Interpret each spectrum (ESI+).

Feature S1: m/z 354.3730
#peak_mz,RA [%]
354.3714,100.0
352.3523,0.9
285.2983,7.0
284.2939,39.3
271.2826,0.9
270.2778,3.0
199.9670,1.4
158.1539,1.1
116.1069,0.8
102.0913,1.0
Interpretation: C23H48NO+; most likely C23H47NO as [M+H]+. No structure assigned. Estimated probability 0.97. It comes off at 8.7 min.

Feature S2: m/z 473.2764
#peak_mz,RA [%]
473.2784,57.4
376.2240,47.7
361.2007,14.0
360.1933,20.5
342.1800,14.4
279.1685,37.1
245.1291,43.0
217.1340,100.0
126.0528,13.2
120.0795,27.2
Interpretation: C25H37N4O5+; most likely C25H36N4O5 as [M+H]+. No structure assigned. Class: Polypeptides. Estimated probability 0.94. It comes off at 3.4 min.
Chance of each structure for C25H36N4O5 [M+H]+: CCC(C)C(NC(=O)C(Cc1ccccc1)NC(=O)C1CCCN1C(=O)C1CCCN1)C(=O)O (in silico) (0.06); CC(C)CC(NC(=O)C(Cc1ccccc1)NC(=O)C1CCCN1C(=O)C1CCCN1)C(=O)O (in silico) (0.05); not listed (0.89)

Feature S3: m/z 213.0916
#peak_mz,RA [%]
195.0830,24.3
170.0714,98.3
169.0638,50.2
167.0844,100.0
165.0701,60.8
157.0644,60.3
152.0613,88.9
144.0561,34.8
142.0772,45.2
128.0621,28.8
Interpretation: Ion formula C14H13O2+; adduct and structure open. Estimated probability 1.00. It comes off at 3.6 min.

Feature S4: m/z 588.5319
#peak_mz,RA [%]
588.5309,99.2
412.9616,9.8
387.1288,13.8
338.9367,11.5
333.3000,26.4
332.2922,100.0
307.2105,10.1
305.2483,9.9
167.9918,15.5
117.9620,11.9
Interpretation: Ion formula C36H71NNaO3+; adduct and structure open. This ion alone may not settle the call. Estimated probability 0.90. It comes off at 11.9 min.

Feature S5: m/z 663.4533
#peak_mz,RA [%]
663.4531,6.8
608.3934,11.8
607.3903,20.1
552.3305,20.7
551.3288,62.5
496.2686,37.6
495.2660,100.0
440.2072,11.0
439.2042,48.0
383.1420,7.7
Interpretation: [M+H]+ of Tris(2,4-di-tert-butylphenyl)phosphate (C42H63O4P); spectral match. CC(C)(C)c1ccc(OP(=O)(Oc2ccc(C(C)(C)C)cc2C(C)(C)C)Oc2ccc(C(C)(C)C)cc2C(C)(C)C)c(C(C)(C)C)c1. Belongs to Organic acids and derivatives / Organic phosphoric acids and derivatives. It comes off at 10.3 min.

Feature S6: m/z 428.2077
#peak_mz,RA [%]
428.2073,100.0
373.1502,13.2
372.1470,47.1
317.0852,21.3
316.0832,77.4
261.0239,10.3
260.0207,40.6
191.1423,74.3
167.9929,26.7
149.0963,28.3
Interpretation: C25H34NOS2+; most likely C25H33NOS2 as [M+H]+. No structure assigned. Class: Benzothiazoles. Estimated probability 0.93. It comes off at 8.6 min.

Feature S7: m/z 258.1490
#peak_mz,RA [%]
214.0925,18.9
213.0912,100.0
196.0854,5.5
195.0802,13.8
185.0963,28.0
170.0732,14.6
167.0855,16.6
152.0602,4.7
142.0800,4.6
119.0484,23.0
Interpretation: Ion formula C16H20NO2+; adduct and structure open. Estimated probability 1.00. It comes off at 3.0 min.

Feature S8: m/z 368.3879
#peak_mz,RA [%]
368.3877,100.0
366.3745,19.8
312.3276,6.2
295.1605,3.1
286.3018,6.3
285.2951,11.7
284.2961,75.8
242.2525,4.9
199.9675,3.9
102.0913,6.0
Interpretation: C24H50NO+; most likely C24H49NO as [M+H]+. No structure assigned. Estimated probability 0.94. It comes off at 9.5 min.
Chance of each structure for C24H49NO [M+H]+: N-hexyloctadecanamide, CCCCCCCCCCCCCCCCCC(=O)NCCCCCC (0.20); not listed (0.80)

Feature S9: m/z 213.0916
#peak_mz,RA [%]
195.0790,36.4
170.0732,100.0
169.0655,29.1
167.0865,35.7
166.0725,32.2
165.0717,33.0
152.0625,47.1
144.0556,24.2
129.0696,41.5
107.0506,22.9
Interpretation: Ion formula C14H13O2+; adduct and structure open. Estimated probability 0.98. It comes off at 3.6 min.

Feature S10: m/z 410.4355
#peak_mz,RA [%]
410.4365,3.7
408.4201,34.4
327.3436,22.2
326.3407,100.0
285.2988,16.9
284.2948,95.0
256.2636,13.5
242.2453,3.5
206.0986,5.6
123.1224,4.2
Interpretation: C27H56NO+; most likely C27H55NO as [M+H]+. No structure assigned. Class: Fatty Acyls. Estimated probability 0.92. It comes off at 9.6 min.
Chance of each structure for C27H55NO [M+H]+: N-nonyloctadecanamide, CCCCCCCCCCCCCCCCCC(=O)NCCCCCCCCC (0.13); N-(7-methyloctyl)octadecanamide, CCCCCCCCCCCCCCCCCC(=O)NCCCCCCC(C)C (0.04); not listed (0.83)

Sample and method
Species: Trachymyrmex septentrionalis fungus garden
Instrument: maXis
Material: fungus garden
Extract: dichloromethane-methanol 2:1
Method: reverse phase C18, ESI positive, maXis Q-TOF
Latitude and longitude as deposited: 34.58 N, 78.45 W
Data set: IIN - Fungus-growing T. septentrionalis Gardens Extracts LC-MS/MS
